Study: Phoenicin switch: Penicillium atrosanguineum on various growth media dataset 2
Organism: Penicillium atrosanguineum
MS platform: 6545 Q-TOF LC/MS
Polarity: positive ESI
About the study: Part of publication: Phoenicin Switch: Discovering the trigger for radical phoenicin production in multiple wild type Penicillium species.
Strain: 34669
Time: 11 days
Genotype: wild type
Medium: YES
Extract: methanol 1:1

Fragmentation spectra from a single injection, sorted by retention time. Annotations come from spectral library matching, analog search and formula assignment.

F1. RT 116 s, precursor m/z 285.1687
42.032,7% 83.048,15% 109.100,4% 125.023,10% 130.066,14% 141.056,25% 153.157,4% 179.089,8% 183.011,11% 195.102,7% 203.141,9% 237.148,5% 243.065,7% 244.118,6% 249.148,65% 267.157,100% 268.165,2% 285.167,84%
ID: Fragments: 267.157 C15H23O4+, 249.148 C15H21O3+, 141.056 C7H9O3+, 83.048 C5H7O+. Ion C15H25O5+, likely [M+H]+ of C15H24O5; structure open. Estimated probability 0.94.
Ranked candidates for C15H24O5 [M+H]+: 6-(2,9-dihydroxynonyl)-4-hydroxy-3-methyl-2H-pyran-2-one, Cc1c(O)cc(CC(O)CCCCCCCO)oc1=O: 0.23 | none of these: 0.77

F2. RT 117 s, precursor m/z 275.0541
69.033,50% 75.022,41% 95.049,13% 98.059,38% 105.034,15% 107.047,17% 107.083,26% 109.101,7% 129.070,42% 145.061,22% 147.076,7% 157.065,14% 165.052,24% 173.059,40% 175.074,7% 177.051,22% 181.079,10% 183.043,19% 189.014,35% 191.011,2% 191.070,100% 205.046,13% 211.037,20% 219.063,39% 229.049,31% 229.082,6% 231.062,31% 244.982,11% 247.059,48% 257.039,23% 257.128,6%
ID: Fragments: 247.059 C13H11O5+, 191.070 C11H11O3+, 69.033 C4H5O+. The ion is C14H11O6+. Estimated probability 0.91.
Ranked candidates for C14H10O6 [M+H]+: 3,4,8,9-tetrahydroxy-1-methylbenzo[c]chromen-6-one, Cc1cc(O)c(O)c2oc(=O)c3cc(O)c(O)cc3c12: 0.20 | none of these: 0.80

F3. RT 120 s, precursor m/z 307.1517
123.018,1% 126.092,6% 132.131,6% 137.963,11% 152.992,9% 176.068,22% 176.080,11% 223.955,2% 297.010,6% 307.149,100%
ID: Ion C15H24NaO5+, likely [M+Na]+ of C15H24O5; structure open. This ion alone may not settle the call. Estimated probability 0.92.

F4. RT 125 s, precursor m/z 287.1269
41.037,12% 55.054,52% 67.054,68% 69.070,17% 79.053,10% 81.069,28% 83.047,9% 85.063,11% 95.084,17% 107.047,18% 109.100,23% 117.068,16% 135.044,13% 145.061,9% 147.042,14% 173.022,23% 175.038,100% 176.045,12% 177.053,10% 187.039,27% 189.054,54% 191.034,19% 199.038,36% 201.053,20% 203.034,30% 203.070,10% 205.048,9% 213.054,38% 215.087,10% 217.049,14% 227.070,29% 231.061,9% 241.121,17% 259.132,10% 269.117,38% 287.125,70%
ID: Peaks explained: 175.038 C10H7O3+, 67.054 C5H7+. The ion is C17H19O4+. Estimated probability 0.99.

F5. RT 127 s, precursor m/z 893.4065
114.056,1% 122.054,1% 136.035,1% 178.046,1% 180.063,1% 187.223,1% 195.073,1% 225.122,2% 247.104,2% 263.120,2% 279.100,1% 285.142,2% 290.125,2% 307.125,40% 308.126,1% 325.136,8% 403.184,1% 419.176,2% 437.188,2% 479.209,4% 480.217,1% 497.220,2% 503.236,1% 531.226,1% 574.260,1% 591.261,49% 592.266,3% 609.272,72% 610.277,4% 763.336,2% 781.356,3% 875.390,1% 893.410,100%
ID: Ion C39H62N6NaO16+, likely [M+Na]+ of C39H62N6O16; structure open. Estimated probability 0.93.
Ranked candidates for C39H62N6O16 [M+Na]+: CC(=O)NC(CCCN(O)C(=O)C=C(C)CCOC(=O)C(CCCN(O)C(=O)C=C(C)CCOC(=O)C(CCCN(O)C(=O)C=C(C)CCO)NC(C)=O)NC(C)=O)C(=O)O (in silico): 0.22 | none of these: 0.78

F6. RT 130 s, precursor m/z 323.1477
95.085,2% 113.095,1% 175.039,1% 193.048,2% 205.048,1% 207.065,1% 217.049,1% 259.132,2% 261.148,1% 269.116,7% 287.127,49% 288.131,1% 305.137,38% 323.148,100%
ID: Ion C17H23O6+, likely [M+H]+ of C17H22O6; structure open. Estimated probability 0.87.

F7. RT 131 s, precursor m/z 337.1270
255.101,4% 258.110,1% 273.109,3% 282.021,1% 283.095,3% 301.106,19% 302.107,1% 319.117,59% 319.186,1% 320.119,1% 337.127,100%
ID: Fragments: 319.117 C17H19O6+, 301.106 C17H17O5+. Ion C17H21O7+, likely [M+H]+ of C17H20O7; structure open. Estimated probability 0.96.

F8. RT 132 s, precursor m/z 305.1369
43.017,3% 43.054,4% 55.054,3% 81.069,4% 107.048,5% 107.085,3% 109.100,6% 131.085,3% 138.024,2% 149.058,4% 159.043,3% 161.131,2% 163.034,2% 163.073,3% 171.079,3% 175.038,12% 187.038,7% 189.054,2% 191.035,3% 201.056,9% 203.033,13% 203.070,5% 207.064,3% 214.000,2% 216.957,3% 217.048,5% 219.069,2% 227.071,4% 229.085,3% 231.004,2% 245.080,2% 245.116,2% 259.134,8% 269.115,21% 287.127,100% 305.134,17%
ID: Best ion formula, uncertain: C17H21O5+. This ion alone may not settle the call. Estimated probability 0.71. Co-elutes with F6, which gives this ion as a fragment: possibly formed in the source.

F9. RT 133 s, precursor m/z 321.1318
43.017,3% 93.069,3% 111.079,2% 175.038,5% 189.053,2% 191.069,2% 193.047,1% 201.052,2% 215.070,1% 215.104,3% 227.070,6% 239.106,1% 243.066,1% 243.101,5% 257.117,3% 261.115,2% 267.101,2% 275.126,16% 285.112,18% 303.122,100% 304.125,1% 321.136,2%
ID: Fragment formulas: 303.122 C17H19O5+, 285.112 C17H17O4+, 275.126 C16H19O4+, 257.117 C16H17O3+, 189.053 C11H9O3+, 175.038 C10H7O3+. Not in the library, but it fragments like Citrinin (CC1=c2c(C)c(O)c(C(=O)O)c(O)c2=COC1C) offset by +70.0419 = +C4H6O. (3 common, 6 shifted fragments) Ion C17H21O6+, neutral C17H20O6. The scaffold is a hypothesis.

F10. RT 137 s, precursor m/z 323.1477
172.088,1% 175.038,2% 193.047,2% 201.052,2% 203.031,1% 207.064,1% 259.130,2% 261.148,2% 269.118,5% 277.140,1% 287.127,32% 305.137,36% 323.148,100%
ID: Assigned ions: 305.137 C17H21O5+, 287.127 C17H19O4+, 269.118 C17H17O3+, 193.047 C10H9O4+. Ion C17H23O6+, likely [M+H]+ of C17H22O6; structure open. Estimated probability 0.87.

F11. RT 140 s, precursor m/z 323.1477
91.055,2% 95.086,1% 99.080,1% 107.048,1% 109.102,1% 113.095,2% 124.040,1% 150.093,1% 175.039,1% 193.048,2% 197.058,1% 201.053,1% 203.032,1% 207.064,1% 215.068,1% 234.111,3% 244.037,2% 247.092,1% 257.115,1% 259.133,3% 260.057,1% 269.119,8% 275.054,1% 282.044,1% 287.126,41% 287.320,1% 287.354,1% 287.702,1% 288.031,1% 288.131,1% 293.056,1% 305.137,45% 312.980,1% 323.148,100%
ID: Main product ions: 305.137 C17H21O5+, 287.126 C17H19O4+, 269.119 C17H17O3+. Ion C17H23O6+, likely [M+H]+ of C17H22O6; structure open. Estimated probability 0.86.

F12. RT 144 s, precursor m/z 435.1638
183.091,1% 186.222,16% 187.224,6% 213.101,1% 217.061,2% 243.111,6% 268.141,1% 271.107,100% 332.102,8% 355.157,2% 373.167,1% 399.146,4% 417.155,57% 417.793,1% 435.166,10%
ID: Neutral losses: H2O (water) to 417.155. Neutral formula C23H22N4O5 ([M+H]+); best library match Tryptoquivaline Q, SMILES CC1(C)NC2N(C1=O)c1ccccc1C2(O)CC(C(=O)O)n1cnc2ccccc2c1=O. Class: Diazanaphthalenes.

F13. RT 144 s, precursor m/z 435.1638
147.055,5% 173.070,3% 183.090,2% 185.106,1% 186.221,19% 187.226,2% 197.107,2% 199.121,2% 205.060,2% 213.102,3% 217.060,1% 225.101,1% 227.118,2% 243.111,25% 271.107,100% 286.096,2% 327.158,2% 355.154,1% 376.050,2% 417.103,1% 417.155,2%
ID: Main product ions: 271.107 C15H15N2O3+, 243.111 C14H15N2O2+, 173.070 C10H9N2O+, 147.055 C8H7N2O+. Formula C23H22N4O5, ion [M+H]+. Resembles Tryptoquivaline Q (CC1(C)NC2N(C1=O)c1ccccc1C2(O)CC(C(=O)O)n1cnc2ccccc2c1=O) but not peak for peak; possibly an isomer. Belongs to Organoheterocyclic compounds > Diazanaphthalenes.

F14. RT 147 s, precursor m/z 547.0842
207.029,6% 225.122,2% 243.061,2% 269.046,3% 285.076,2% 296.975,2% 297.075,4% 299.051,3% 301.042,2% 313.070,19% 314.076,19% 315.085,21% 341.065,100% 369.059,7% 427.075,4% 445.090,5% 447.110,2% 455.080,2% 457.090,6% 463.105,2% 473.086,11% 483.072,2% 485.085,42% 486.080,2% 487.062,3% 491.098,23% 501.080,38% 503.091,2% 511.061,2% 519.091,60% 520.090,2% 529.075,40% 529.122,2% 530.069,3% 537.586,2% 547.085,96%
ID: Peaks explained: 529.075 C28H17O11+, 519.091 C27H19O11+, 501.080 C27H17O10+, 491.098 C26H19O10+, 485.085 C27H17O9+, 341.065 C18H13O7+. Ion C28H19O12+, likely [M+H]+ of C28H18O12; structure open. Estimated probability 0.96.
Ranked candidates for C28H18O12 [M+H]+: CC1Cc2cc(O)c3c(c2C(=O)O1)C(=O)C(O)=C(C1=C(O)C(=O)c2c(c(O)cc4c2C(=O)OC(C)C4)C1=O)C3=O: 0.21 | Bisnorxanthomegnin, CC1Cc2cc3c(c(O)c2C(=O)O1)C(O)=C(C1=C(O)c2c(cc4c(c2O)C(=O)OC(C)C4)C(=O)C1=O)C(=O)C3=O: 0.16 | O=C1C=C(O)C(=C2C(=O)C(c3c(O)cc(O)c(-c4cc(O)cc(O)c4)c3O)=C2O)C(O)=C1c1cc(O)cc(O)c1: 0.09 | none of these: 0.54

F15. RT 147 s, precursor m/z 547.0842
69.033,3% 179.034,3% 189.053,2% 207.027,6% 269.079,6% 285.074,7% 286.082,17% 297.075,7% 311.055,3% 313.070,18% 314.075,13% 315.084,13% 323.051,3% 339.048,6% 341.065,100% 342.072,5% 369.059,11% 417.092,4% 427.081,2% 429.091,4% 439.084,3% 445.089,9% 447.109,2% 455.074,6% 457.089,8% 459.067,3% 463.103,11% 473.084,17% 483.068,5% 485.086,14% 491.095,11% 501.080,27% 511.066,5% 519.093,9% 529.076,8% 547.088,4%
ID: Assigned ions: 501.080 C27H17O10+, 473.084 C26H17O9+, 341.065 C18H13O7+, 313.070 C17H13O6+. Ion C28H19O12+, likely [M+H]+ of C28H18O12; structure open. Estimated probability 0.99.

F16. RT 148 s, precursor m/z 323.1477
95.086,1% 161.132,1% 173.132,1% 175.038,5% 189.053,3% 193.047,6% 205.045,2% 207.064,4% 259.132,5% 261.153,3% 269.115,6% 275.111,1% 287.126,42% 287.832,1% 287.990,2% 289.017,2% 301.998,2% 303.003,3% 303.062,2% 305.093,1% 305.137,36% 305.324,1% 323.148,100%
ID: Fragment formulas: 305.137 C17H21O5+, 287.126 C17H19O4+, 269.115 C17H17O3+. Ion C17H23O6+, likely [M+H]+ of C17H22O6; structure open. Estimated probability 0.86.

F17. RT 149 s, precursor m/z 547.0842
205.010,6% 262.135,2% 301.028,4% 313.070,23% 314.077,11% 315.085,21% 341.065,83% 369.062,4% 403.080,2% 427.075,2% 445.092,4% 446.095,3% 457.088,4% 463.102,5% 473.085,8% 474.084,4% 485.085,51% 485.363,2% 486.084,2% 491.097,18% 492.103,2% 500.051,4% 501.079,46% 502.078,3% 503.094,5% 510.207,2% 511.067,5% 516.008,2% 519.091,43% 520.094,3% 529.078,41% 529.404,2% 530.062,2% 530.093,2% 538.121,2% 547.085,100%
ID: Peaks explained: 529.078 C28H17O11+, 519.091 C27H19O11+, 501.079 C27H17O10+, 485.085 C27H17O9+, 341.065 C18H13O7+, 313.070 C17H13O6+. Ion C28H19O12+, likely [M+H]+ of C28H18O12; structure open. Estimated probability 0.96.
Ranked candidates for C28H18O12 [M+H]+: CC1Cc2cc(O)c3c(c2C(=O)O1)C(=O)C(O)=C(C1=C(O)C(=O)c2c(c(O)cc4c2C(=O)OC(C)C4)C1=O)C3=O: 0.21 | Bisnorxanthomegnin, CC1Cc2cc3c(c(O)c2C(=O)O1)C(O)=C(C1=C(O)c2c(cc4c(c2O)C(=O)OC(C)C4)C(=O)C1=O)C(=O)C3=O: 0.16 | O=C1C=C(O)C(=C2C(=O)C(c3c(O)cc(O)c(-c4cc(O)cc(O)c4)c3O)=C2O)C(O)=C1c1cc(O)cc(O)c1: 0.09 | none of these: 0.54

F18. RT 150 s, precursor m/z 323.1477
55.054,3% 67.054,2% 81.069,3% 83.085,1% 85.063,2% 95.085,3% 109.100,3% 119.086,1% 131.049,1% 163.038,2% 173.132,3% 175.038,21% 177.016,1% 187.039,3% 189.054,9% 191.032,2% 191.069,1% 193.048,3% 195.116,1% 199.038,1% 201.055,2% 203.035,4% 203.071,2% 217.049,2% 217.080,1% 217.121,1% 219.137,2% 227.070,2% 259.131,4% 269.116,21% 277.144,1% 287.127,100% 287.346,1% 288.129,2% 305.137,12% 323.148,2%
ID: Fragment formulas: 305.137 C17H21O5+, 287.127 C17H19O4+, 269.116 C17H17O3+, 259.131 C16H19O3+, 189.054 C11H9O3+, 175.038 C10H7O3+. Ion C17H23O6+, likely [M+H]+ of C17H22O6; structure open. Estimated probability 0.92.
